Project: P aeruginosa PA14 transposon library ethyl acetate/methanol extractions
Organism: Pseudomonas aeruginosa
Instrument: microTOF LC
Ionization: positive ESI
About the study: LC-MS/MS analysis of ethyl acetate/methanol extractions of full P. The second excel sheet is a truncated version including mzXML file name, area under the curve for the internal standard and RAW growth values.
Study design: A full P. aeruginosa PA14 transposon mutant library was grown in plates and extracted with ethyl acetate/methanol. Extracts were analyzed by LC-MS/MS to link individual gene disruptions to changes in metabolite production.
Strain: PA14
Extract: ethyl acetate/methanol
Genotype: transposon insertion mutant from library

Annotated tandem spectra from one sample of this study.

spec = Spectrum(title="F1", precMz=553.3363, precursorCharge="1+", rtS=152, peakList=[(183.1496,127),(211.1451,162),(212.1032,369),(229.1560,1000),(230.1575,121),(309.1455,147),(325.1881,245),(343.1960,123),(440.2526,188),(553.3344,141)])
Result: Likely formula C26H44N6O7 ([M+H]+, ion C26H45N6O7+). Estimated probability 1.00.
Assigned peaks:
553.3344 precursor
325.1881 C15H25N4O4+
309.1455 C15H21N2O5+
212.1032 C9H14N3O3+
211.1451 C11H19N2O2+
183.1496 C10H19N2O+

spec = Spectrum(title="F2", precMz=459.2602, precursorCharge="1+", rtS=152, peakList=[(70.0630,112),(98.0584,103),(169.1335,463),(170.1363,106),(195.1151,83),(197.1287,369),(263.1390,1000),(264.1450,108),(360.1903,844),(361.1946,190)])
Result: Likely formula C24H34N4O5 ([M+H]+, ion C24H35N4O5+). Class: Polypeptides. Estimated probability 0.97.
Assigned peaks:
360.1903 C19H26N3O4+
263.1390 C14H19N2O3+
197.1287 C10H17N2O2+
169.1335 C9H17N2O+
Ranked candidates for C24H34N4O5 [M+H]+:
CC(C)C(N)C(=O)N1CCCC1C(=O)N1CCCC1C(=O)NC(Cc1ccccc1)C(=O)O (in silico) 0.23
other 0.77

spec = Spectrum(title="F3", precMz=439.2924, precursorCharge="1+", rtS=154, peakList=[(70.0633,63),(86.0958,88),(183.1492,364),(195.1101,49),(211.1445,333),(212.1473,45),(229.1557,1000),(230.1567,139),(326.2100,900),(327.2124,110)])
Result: Likely formula C22H38N4O5 ([M+H]+, ion C22H39N4O5+). Class: Polypeptides. Estimated probability 1.00.
Assigned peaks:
229.1557 C11H21N2O3+
211.1445 C11H19N2O2+
183.1492 C10H19N2O+
86.0958 C5H12N+
70.0633 C4H8N+
Ranked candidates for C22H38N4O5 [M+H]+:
CC(C)CC(N)C(=O)N1CCCC1C(=O)N1CCCC1C(=O)NC(CC(C)C)C(=O)O 0.13
CCC(C)C(N)C(=O)N1CCCC1C(=O)N1CCCC1C(=O)NC(CC(C)C)C(=O)O (in silico) 0.06
CCC(C)C(N)C(=O)N1CCCC1C(=O)N1CCCC1C(=O)NC(C(=O)O)C(C)CC (in silico) 0.05
CCC(C)C(NC(=O)C1CCCN1C(=O)C1CCCN1C(=O)C(N)CC(C)C)C(=O)O (in silico) 0.04
other 0.72

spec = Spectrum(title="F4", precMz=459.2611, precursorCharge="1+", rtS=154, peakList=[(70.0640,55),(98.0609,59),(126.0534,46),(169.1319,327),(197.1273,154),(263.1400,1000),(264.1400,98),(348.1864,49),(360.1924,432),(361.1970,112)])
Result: Likely formula C24H34N4O5 ([M+H]+, ion C24H35N4O5+). Estimated probability 0.98.
Assigned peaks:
360.1924 C19H26N3O4+
264.1400 C18H18NO+
197.1273 C10H17N2O2+
169.1319 C9H17N2O+
98.0609 C5H8NO+
70.0640 C4H8N+
Ranked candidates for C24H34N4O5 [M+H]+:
CC(C)C(N)C(=O)N1CCCC1C(=O)N1CCCC1C(=O)NC(Cc1ccccc1)C(=O)O (in silico) 0.23
other 0.77

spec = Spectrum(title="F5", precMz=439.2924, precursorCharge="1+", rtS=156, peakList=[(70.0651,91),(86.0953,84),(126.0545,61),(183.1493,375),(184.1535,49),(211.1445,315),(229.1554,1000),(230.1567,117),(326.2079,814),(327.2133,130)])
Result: Likely formula C22H38N4O5 ([M+H]+, ion C22H39N4O5+). Class: Polypeptides. Estimated probability 1.00.
Assigned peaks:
229.1554 C11H21N2O3+
211.1445 C11H19N2O2+
183.1493 C10H19N2O+
126.0545 C6H8NO2+
86.0953 C5H12N+
70.0651 C4H8N+
Ranked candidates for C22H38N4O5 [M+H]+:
CC(C)CC(N)C(=O)N1CCCC1C(=O)N1CCCC1C(=O)NC(CC(C)C)C(=O)O 0.13
CCC(C)C(N)C(=O)N1CCCC1C(=O)N1CCCC1C(=O)NC(CC(C)C)C(=O)O (in silico) 0.06
CCC(C)C(N)C(=O)N1CCCC1C(=O)N1CCCC1C(=O)NC(C(=O)O)C(C)CC (in silico) 0.05
CCC(C)C(NC(=O)C1CCCN1C(=O)C1CCCN1C(=O)C(N)CC(C)C)C(=O)O (in silico) 0.04
other 0.72

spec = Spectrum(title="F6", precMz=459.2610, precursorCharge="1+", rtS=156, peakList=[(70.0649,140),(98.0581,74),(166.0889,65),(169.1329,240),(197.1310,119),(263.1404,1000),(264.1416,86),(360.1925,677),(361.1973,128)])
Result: Likely formula C24H34N4O5 ([M+H]+, ion C24H35N4O5+). Class: Polypeptides. Estimated probability 0.99.
Assigned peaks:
360.1925 C19H26N3O4+
197.1310 C15H17+
169.1329 C9H17N2O+
70.0649 C4H8N+
Ranked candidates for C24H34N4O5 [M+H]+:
CC(C)C(N)C(=O)N1CCCC1C(=O)N1CCCC1C(=O)NC(Cc1ccccc1)C(=O)O (in silico) 0.23
other 0.77

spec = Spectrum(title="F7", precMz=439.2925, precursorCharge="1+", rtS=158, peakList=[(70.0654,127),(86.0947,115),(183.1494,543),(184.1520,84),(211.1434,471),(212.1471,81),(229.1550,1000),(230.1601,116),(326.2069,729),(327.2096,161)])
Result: Likely formula C22H38N4O5 ([M+H]+, ion C22H39N4O5+). Class: Polypeptides. Estimated probability 0.98.
Assigned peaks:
326.2069 C16H28N3O4+
229.1550 C11H21N2O3+
211.1434 C11H19N2O2+
183.1494 C10H19N2O+
86.0947 C5H12N+
70.0654 C4H8N+
Ranked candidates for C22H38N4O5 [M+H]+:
CC(C)CC(N)C(=O)N1CCCC1C(=O)N1CCCC1C(=O)NC(CC(C)C)C(=O)O 0.09
CCC(C)C(N)C(=O)N1CCCC1C(=O)N1CCCC1C(=O)NC(CC(C)C)C(=O)O (in silico) 0.07
CCC(C)C(NC(=O)C1CCCN1C(=O)C1CCCN1C(=O)C(N)CC(C)C)C(=O)O (in silico) 0.04
CCC(C)C(N)C(=O)N1CCCC1C(=O)N1CCCC1C(=O)NC(C(=O)O)C(C)CC (in silico) 0.04
other 0.76

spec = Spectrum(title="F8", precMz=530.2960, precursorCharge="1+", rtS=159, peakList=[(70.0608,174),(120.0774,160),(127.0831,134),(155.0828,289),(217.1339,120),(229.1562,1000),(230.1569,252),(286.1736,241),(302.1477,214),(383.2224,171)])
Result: Likely formula C27H39N5O6 ([M+H]+, ion C27H40N5O6+). Class: Polypeptides. Estimated probability 0.92.
Assigned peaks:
217.1339 C13H17N2O+
155.0828 C7H11N2O2+
120.0774 C3H10N3O2+
Ranked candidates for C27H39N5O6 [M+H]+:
CCC(C)C(NC(=O)C1CCCN1C(=O)CNC(=O)C1CCCN1C(=O)C(N)Cc1ccccc1)C(=O)O 0.38
CC(C)CC(NC(=O)C1CCCN1C(=O)CNC(=O)C1CCCN1C(=O)C(N)Cc1ccccc1)C(=O)O (in silico) 0.12
other 0.50

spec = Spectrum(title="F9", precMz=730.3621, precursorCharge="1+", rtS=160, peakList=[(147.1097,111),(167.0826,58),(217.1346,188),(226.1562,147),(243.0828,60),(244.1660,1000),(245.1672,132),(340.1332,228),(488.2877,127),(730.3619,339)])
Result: Likely formula C35H51N7O8S ([M+H]+, ion C35H52N7O8S+). Class: Polypeptides. Estimated probability 0.97.
Assigned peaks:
730.3619 precursor
244.1660 C11H22N3O3+
226.1562 C11H20N3O2+
167.0826 C8H11N2O2+
Ranked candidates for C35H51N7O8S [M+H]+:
CSCCC(NC(=O)C1CCC(=O)N1)C(=O)N1CCCC1C(=O)NC(Cc1ccccc1)C(=O)N1CCCC1C(=O)NC(CCCCN)C(=O)O (in silico) 0.22
other 0.78

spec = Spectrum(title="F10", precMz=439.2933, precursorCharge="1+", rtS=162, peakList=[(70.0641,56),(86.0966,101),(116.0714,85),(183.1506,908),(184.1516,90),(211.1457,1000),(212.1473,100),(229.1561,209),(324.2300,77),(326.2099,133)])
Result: Likely formula C22H38N4O5 ([M+H]+, ion C22H39N4O5+). Class: Polypeptides. Estimated probability 0.98.
Assigned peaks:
324.2300 C17H30N3O3+
183.1506 C10H19N2O+
116.0714 C5H10NO2+
86.0966 C5H12N+
70.0641 C4H8N+
Ranked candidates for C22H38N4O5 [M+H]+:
CC(C)CC(N)C(=O)N1CCCC1C(=O)NC(CC(C)C)C(=O)N1CCCC1C(=O)O (in silico) 0.07
CCC(C)C(N)C(=O)N1CCCC1C(=O)NC(CC(C)C)C(=O)N1CCCC1C(=O)O (in silico) 0.04
CCC(C)C(NC(=O)C1CCCN1C(=O)C(N)CC(C)C)C(=O)N1CCCC1C(=O)O (in silico) 0.03
other 0.86

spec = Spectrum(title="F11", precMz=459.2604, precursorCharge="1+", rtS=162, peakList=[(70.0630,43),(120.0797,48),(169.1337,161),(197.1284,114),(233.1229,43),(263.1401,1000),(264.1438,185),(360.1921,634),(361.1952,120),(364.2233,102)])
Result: Likely formula C24H34N4O5 ([M+H]+, ion C24H35N4O5+). Estimated probability 0.96.
Assigned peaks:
364.2233 C19H30N3O4+
360.1921 C19H26N3O4+
233.1229 C8H17N4O4+
197.1284 C10H17N2O2+
169.1337 C9H17N2O+
120.0797 C8H10N+
Ranked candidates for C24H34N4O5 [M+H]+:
CC(C)C(N)C(=O)N1CCCC1C(=O)N1CCCC1C(=O)NC(Cc1ccccc1)C(=O)O (in silico) 0.23
other 0.77

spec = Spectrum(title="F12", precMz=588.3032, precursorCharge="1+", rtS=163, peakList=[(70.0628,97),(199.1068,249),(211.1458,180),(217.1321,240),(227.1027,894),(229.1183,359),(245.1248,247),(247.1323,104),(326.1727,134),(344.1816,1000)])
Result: Likely formula C29H41N5O8 ([M+H]+, ion C29H42N5O8+). Class: Polypeptides. Estimated probability 0.92.
Assigned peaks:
247.1323 C15H19O3+
245.1248 C9H17N4O4+
229.1183 C10H17N2O4+
227.1027 C10H15N2O4+
199.1068 C9H15N2O3+
Ranked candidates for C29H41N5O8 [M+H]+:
CC(C)C(NC(=O)C(CCC(=O)O)NC(=O)C1CCCN1C(=O)C(Cc1ccccc1)NC(=O)C1CCCN1)C(=O)O (in silico) 0.18
CC(C)C(NC(=O)C(CCC(=O)O)NC(=O)C1CCCN1C(=O)C1CCCN1C(=O)C(N)Cc1ccccc1)C(=O)O (in silico) 0.03
other 0.79

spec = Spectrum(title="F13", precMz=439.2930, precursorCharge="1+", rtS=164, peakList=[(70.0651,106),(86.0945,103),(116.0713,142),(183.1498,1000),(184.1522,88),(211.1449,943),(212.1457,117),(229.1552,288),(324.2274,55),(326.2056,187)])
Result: Likely formula C22H38N4O5 ([M+H]+, ion C22H39N4O5+). Class: Polypeptides. Estimated probability 0.97.
Assigned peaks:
326.2056 C16H28N3O4+
324.2274 C17H30N3O3+
229.1552 C11H21N2O3+
211.1449 C11H19N2O2+
183.1498 C10H19N2O+
116.0713 C5H10NO2+
70.0651 C4H8N+
Ranked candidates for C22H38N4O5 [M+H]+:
CC(C)CC(N)C(=O)N1CCCC1C(=O)NC(CC(C)C)C(=O)N1CCCC1C(=O)O (in silico) 0.07
CCC(C)C(N)C(=O)N1CCCC1C(=O)NC(CC(C)C)C(=O)N1CCCC1C(=O)O (in silico) 0.04
CCC(C)C(NC(=O)C1CCCN1C(=O)C(N)CC(C)C)C(=O)N1CCCC1C(=O)O (in silico) 0.03
other 0.86

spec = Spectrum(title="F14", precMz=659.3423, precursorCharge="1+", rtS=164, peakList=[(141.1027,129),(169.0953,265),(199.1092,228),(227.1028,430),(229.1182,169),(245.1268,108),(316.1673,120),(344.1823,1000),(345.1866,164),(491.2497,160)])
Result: Likely formula C32H46N6O9 ([M+H]+, ion C32H47N6O9+). Class: Carboxylic acids and derivatives. Estimated probability 0.99.
Assigned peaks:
199.1092 C9H15N2O3+
141.1027 C7H13N2O+
Ranked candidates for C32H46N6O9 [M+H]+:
CC(N)C(=O)N1CCCC1C(=O)NC(Cc1ccccc1)C(=O)N1CCCC1C(=O)NC(CCC(=O)O)C(=O)NC(C(=O)O)C(C)C (in silico) 0.22
other 0.78

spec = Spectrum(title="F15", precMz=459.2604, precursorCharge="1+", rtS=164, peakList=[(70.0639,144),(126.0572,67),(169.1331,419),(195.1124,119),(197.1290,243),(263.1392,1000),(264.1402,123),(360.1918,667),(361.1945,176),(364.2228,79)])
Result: Likely formula C24H34N4O5 ([M+H]+, ion C24H35N4O5+). Class: Polypeptides. Estimated probability 0.96.
Assigned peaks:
364.2228 C19H30N3O4+
360.1918 C19H26N3O4+
263.1392 C14H19N2O3+
197.1290 C10H17N2O2+
195.1124 C10H15N2O2+
169.1331 C9H17N2O+
70.0639 C4H8N+
Ranked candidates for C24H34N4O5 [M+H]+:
CC(C)C(N)C(=O)N1CCCC1C(=O)N1CCCC1C(=O)NC(Cc1ccccc1)C(=O)O (in silico) 0.23
other 0.77

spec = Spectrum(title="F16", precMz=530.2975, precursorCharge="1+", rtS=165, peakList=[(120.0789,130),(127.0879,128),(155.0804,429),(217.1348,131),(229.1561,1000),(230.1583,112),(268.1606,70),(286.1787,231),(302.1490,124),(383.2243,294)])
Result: Likely formula C27H39N5O6 ([M+H]+, ion C27H40N5O6+). Class: Polypeptides. Estimated probability 0.98.
Assigned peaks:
268.1606 C8H22N5O5+
217.1348 C13H17N2O+
155.0804 C7H11N2O2+
127.0879 C6H11N2O+
Ranked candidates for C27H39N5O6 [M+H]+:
CCC(C)C(NC(=O)C1CCCN1C(=O)CNC(=O)C1CCCN1C(=O)C(N)Cc1ccccc1)C(=O)O 0.30
CC(C)CC(NC(=O)C1CCCN1C(=O)CNC(=O)C1CCCN1C(=O)C(N)Cc1ccccc1)C(=O)O (in silico) 0.07
other 0.63

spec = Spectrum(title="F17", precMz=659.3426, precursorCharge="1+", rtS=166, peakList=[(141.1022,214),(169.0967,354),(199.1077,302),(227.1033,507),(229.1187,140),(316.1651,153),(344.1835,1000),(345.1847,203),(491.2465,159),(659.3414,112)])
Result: Likely formula C32H46N6O9 ([M+H]+, ion C32H47N6O9+). Class: Carboxylic acids and derivatives. Estimated probability 0.99.
Assigned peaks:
659.3414 precursor
199.1077 C9H15N2O3+
169.0967 C8H13N2O2+
141.1022 C7H13N2O+
Ranked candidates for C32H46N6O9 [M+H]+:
CC(N)C(=O)N1CCCC1C(=O)NC(Cc1ccccc1)C(=O)N1CCCC1C(=O)NC(CCC(=O)O)C(=O)NC(C(=O)O)C(C)C (in silico) 0.22
other 0.78

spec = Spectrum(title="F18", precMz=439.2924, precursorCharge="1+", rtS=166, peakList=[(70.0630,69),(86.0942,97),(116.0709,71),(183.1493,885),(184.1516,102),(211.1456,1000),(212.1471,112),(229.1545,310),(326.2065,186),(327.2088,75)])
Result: Likely formula C22H38N4O5 ([M+H]+, ion C22H39N4O5+). Class: Polypeptides. Estimated probability 0.96.
Assigned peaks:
326.2065 C16H28N3O4+
229.1545 C11H21N2O3+
183.1493 C10H19N2O+
116.0709 C5H10NO2+
Ranked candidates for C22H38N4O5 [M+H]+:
CC(C)CC(N)C(=O)N1CCCC1C(=O)NC(CC(C)C)C(=O)N1CCCC1C(=O)O (in silico) 0.07
CCC(C)C(N)C(=O)N1CCCC1C(=O)NC(CC(C)C)C(=O)N1CCCC1C(=O)O (in silico) 0.04
CCC(C)C(NC(=O)C1CCCN1C(=O)C(N)CC(C)C)C(=O)N1CCCC1C(=O)O (in silico) 0.03
other 0.86

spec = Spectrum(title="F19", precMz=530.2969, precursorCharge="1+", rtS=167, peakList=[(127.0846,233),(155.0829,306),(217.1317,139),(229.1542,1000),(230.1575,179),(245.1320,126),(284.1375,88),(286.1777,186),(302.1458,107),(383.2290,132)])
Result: Likely formula C27H39N5O6 ([M+H]+, ion C27H40N5O6+). Class: Polypeptides. Estimated probability 0.96.
Assigned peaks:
302.1458 C11H20N5O5+
245.1320 C19H17+
229.1542 C11H21N2O3+
155.0829 C7H11N2O2+
Ranked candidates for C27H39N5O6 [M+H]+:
CCC(C)C(NC(=O)C1CCCN1C(=O)CNC(=O)C1CCCN1C(=O)C(N)Cc1ccccc1)C(=O)O 0.38
CC(C)CC(NC(=O)C1CCCN1C(=O)CNC(=O)C1CCCN1C(=O)C(N)Cc1ccccc1)C(=O)O (in silico) 0.12
other 0.50

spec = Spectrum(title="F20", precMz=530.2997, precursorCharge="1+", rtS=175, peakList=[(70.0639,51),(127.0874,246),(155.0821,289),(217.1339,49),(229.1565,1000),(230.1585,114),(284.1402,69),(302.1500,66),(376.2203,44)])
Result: Likely formula C27H39N5O6 ([M+H]+, ion C27H40N5O6+). Estimated probability 1.00.
Assigned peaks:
302.1500 C16H20N3O3+
217.1339 C13H17N2O+
155.0821 C7H11N2O2+
127.0874 C6H11N2O+
70.0639 C4H8N+
Ranked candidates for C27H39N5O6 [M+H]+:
CCC(C)C(NC(=O)C1CCCN1C(=O)C(Cc1ccccc1)NC(=O)C1CCCN1C(=O)CN)C(=O)O 0.49
CC(C)CC(NC(=O)C1CCCN1C(=O)C(Cc1ccccc1)NC(=O)C1CCCN1C(=O)CN)C(=O)O 0.21
other 0.30

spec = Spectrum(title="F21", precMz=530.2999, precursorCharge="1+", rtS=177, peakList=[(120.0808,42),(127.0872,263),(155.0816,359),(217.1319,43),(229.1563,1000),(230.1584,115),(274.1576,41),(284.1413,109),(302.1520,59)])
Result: Likely formula C27H39N5O6 ([M+H]+, ion C27H40N5O6+). Estimated probability 0.99.
Assigned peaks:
302.1520 C16H20N3O3+
155.0816 C7H11N2O2+
127.0872 C6H11N2O+
120.0808 C8H10N+
Ranked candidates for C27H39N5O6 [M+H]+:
CCC(C)C(NC(=O)C1CCCN1C(=O)C(Cc1ccccc1)NC(=O)C1CCCN1C(=O)CN)C(=O)O 0.49
CC(C)CC(NC(=O)C1CCCN1C(=O)C(Cc1ccccc1)NC(=O)C1CCCN1C(=O)CN)C(=O)O 0.21
other 0.30

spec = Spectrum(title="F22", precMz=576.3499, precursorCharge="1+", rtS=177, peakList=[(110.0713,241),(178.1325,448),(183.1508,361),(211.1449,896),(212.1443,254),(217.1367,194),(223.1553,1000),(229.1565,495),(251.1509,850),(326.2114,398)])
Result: Likely formula C28H45N7O6 ([M+H]+, ion C28H46N7O6+). Class: Polypeptides. Estimated probability 0.94.
Assigned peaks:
211.1449 C11H19N2O2+
183.1508 C10H19N2O+
178.1325 C10H16N3+
110.0713 C5H8N3+
Ranked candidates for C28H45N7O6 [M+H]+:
CC(C)CC(NC(=O)C1CCCN1C(=O)C(CC(C)C)NC(=O)C(N)Cc1cnc[nH]1)C(=O)N1CCCC1C(=O)O 0.30
CCC(C)C(NC(=O)C1CCCN1C(=O)C(NC(=O)C(N)Cc1cnc[nH]1)C(C)CC)C(=O)N1CCCC1C(=O)O (in silico) 0.04
CCC(C)C(NC(=O)C(N)Cc1cnc[nH]1)C(=O)N1CCCC1C(=O)NC(CC(C)C)C(=O)N1CCCC1C(=O)O (in silico) 0.03
other 0.63

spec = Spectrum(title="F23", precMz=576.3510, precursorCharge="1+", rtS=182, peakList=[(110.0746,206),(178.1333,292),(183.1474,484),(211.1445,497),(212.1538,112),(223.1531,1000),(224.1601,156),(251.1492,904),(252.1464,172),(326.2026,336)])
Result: Likely formula C28H45N7O6 ([M+H]+, ion C28H46N7O6+). Class: Polypeptides. Estimated probability 0.93.
Assigned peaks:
326.2026 C11H28N5O6+
211.1445 C11H19N2O2+
178.1333 C10H16N3+
Ranked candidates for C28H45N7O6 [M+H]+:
CC(C)CC(NC(=O)C1CCCN1C(=O)C(CC(C)C)NC(=O)C(N)Cc1cnc[nH]1)C(=O)N1CCCC1C(=O)O 0.30
CCC(C)C(NC(=O)C1CCCN1C(=O)C(NC(=O)C(N)Cc1cnc[nH]1)C(C)CC)C(=O)N1CCCC1C(=O)O (in silico) 0.04
CCC(C)C(NC(=O)C(N)Cc1cnc[nH]1)C(=O)N1CCCC1C(=O)NC(CC(C)C)C(=O)N1CCCC1C(=O)O (in silico) 0.03
other 0.63

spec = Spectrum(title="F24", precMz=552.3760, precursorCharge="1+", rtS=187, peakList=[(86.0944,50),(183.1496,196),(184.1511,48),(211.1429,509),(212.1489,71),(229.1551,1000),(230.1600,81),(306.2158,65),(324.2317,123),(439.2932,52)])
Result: Likely formula C28H49N5O6 ([M+H]+, ion C28H50N5O6+). Estimated probability 0.96.
Assigned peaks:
324.2317 C17H30N3O3+
229.1551 C11H21N2O3+
211.1429 C11H19N2O2+
183.1496 C10H19N2O+
Ranked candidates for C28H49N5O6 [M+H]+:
CC(C)CC(N)C(=O)N1CCCC1C(=O)NC(CC(C)C)C(=O)N1CCCC1C(=O)NC(CC(C)C)C(=O)O 0.33
CCC(C)C(N)C(=O)N1CCCC1C(=O)NC(C(=O)N1CCCC1C(=O)NC(C(=O)O)C(C)CC)C(C)CC (in silico) 0.10
other 0.57

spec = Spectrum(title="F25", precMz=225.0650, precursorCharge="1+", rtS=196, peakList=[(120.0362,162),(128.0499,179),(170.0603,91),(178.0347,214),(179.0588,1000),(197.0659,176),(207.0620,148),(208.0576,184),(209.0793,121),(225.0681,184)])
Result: Likely formula C13H8N2O2 ([M+H]+, ion C13H9N2O2+). Estimated probability 0.91.
Assigned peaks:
225.0681 precursor
179.0588 C12H7N2+
170.0603 C11H8NO+
128.0499 C9H6N+
Ranked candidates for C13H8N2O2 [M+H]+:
phenazine-1-carboxylic acid, O=C(O)c1cccc2nc3ccccc3nc12 0.39
1,10-phenanthroline-2-carboxylic acid, O=C(O)c1ccc2ccc3cccnc3c2n1 0.05
other 0.56

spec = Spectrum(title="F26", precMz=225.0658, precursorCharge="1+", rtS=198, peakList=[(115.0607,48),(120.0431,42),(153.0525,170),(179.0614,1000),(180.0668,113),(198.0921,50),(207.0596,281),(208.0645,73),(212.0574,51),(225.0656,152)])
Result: Best structure, with high confidence: phenazine-1-carboxylic acid, O=C(O)c1cccc2nc3ccccc3nc12 (C13H8N2O2, [M+H]+). Estimated probability 0.92.
Assigned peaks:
225.0656 precursor
179.0614 C12H7N2+
120.0431 C7H6NO+
Ranked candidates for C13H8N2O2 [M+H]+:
phenazine-1-carboxylic acid, O=C(O)c1cccc2nc3ccccc3nc12 0.92
other 0.08

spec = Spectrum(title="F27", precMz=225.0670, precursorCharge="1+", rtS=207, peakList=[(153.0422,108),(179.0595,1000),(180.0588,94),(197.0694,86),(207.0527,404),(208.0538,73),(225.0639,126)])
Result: Best structure, with high confidence: phenazine-1-carboxylic acid, O=C(O)c1cccc2nc3ccccc3nc12 (C13H8N2O2, [M+H]+). Class: Diazanaphthalenes. Estimated probability 0.94.
Assigned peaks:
225.0639 precursor
197.0694 C12H9N2O+
179.0595 C12H7N2+
Ranked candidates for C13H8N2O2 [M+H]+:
phenazine-1-carboxylic acid, O=C(O)c1cccc2nc3ccccc3nc12 0.94
other 0.06

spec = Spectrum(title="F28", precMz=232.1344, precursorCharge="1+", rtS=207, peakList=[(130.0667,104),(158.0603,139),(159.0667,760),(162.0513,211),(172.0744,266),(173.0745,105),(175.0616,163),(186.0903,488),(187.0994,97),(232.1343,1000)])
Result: Likely formula C14H17NO2 ([M+H]+, ion C14H18NO2+). Class: Quinolines and derivatives. Estimated probability 0.97.
Assigned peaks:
232.1343 precursor
186.0903 C12H12NO+
172.0744 C11H10NO+
158.0603 C10H8NO+
130.0667 C9H8N+
Ranked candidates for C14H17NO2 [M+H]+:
1-hydroxy-2-pentylquinolin-4-one, CCCCCc1cc(=O)c2ccccc2n1O 0.50
other 0.50

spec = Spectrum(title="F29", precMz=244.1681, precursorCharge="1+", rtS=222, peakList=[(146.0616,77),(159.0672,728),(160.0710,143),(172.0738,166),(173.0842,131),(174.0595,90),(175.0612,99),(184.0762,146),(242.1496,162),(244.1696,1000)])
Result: Best structure, with high confidence: HHQ, CCCCCCCc1cc(=O)c2ccccc2[nH]1 (C16H21NO, [M+H]+). Class: Quinolines and derivatives. Estimated probability 0.92.
Assigned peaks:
244.1696 precursor
172.0738 C11H10NO+ from *CCc1cc(=O)c2ccccc2[nH]1
146.0616 C9H8NO+ from *c1cc(=O)c2ccccc2[nH]1
Ranked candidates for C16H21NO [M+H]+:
HHQ, CCCCCCCc1cc(=O)c2ccccc2[nH]1 0.92
other 0.08

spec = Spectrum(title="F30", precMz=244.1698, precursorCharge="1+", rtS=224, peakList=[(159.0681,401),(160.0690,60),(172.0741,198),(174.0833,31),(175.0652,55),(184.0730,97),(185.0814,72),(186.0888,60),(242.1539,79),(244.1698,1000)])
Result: Best structure, with high confidence: HHQ, CCCCCCCc1cc(=O)c2ccccc2[nH]1 (C16H21NO, [M+H]+). Class: Quinolines and derivatives. Estimated probability 0.93.
Assigned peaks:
244.1698 precursor
172.0741 C11H10NO+ from *CCc1cc(=O)c2ccccc2[nH]1
Ranked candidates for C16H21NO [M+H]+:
HHQ, CCCCCCCc1cc(=O)c2ccccc2[nH]1 0.93
other 0.07

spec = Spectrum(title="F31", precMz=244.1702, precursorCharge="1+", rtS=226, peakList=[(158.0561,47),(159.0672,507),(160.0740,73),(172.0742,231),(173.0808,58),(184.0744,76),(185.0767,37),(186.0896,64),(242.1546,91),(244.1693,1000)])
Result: Best structure, with high confidence: HHQ, CCCCCCCc1cc(=O)c2ccccc2[nH]1 (C16H21NO, [M+H]+). Class: Quinolines and derivatives. Estimated probability 0.94.
Assigned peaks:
244.1693 precursor
186.0896 C12H12NO+ from *CCCc1cc(=O)c2ccccc2[nH]1
172.0742 C11H10NO+ from *CCc1cc(=O)c2ccccc2[nH]1
160.0740 C10H10NO+ from *Cc1cc(=O)c2ccccc2[nH]1
Ranked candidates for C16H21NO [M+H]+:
HHQ, CCCCCCCc1cc(=O)c2ccccc2[nH]1 0.94
other 0.06

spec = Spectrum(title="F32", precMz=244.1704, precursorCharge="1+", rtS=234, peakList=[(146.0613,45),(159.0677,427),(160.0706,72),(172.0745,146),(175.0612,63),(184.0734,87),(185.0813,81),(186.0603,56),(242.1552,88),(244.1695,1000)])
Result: Best structure, with high confidence: HHQ, CCCCCCCc1cc(=O)c2ccccc2[nH]1 (C16H21NO, [M+H]+). Class: Quinolines and derivatives. Estimated probability 0.94.
Assigned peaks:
244.1695 precursor
172.0745 C11H10NO+ from *CCc1cc(=O)c2ccccc2[nH]1
146.0613 C9H8NO+ from *c1cc(=O)c2ccccc2[nH]1
Ranked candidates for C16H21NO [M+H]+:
HHQ, CCCCCCCc1cc(=O)c2ccccc2[nH]1 0.94
other 0.06

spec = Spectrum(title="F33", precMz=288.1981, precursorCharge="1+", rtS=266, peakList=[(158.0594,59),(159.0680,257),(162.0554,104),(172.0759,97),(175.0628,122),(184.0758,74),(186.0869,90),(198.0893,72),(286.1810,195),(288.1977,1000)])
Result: Composition C18H26NO2+; not identified further. Class: Quinolines and derivatives. Estimated probability 1.00.
Assigned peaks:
288.1977 precursor
172.0759 C11H10NO+
162.0554 C9H8NO2+
158.0594 C10H8NO+

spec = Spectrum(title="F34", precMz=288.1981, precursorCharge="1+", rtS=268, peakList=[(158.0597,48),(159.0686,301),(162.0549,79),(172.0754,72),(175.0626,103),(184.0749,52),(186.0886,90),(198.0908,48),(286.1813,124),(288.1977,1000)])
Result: Composition C18H26NO2+; not identified further. Class: Quinolines and derivatives. Estimated probability 1.00.
Assigned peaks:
288.1977 precursor
172.0754 C11H10NO+
162.0549 C9H8NO2+
158.0597 C10H8NO+

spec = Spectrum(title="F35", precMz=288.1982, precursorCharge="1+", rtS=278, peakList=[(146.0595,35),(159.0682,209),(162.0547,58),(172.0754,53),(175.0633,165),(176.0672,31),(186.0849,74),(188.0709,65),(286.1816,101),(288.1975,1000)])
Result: Composition C18H26NO2+; not identified further. Estimated probability 1.00.
Assigned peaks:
288.1975 precursor
188.0709 C11H10NO2+
172.0754 C11H10NO+
162.0547 C9H8NO2+
146.0595 C9H8NO+

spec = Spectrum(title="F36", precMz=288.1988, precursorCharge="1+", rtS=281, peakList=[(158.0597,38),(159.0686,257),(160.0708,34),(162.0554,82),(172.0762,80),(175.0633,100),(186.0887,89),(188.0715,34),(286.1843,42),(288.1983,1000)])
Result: Composition C18H26NO2+; not identified further. Class: Quinolines and derivatives. Estimated probability 1.00.
Assigned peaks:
288.1983 precursor
188.0715 C11H10NO2+
172.0762 C11H10NO+
162.0554 C9H8NO2+
158.0597 C10H8NO+

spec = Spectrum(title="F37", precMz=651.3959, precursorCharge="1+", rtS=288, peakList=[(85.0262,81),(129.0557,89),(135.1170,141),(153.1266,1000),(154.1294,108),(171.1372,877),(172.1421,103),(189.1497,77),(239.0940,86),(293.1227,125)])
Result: Composition C32H59O13+; not identified further. Class: Fatty Acyls. Estimated probability 1.00.
Assigned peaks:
293.1227 C12H21O8+
239.0940 C12H15O5+
189.1497 C10H21O3+
171.1372 C10H19O2+
153.1266 C10H17O+
135.1170 C10H15+
129.0557 C6H9O3+

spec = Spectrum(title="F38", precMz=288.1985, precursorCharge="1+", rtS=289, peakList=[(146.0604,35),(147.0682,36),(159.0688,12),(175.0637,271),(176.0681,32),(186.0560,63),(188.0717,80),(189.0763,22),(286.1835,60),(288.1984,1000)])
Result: Composition C18H26NO2+; not identified further. Class: Quinolines and derivatives. Estimated probability 1.00.
Assigned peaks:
288.1984 precursor
188.0717 C11H10NO2+
146.0604 C9H8NO+
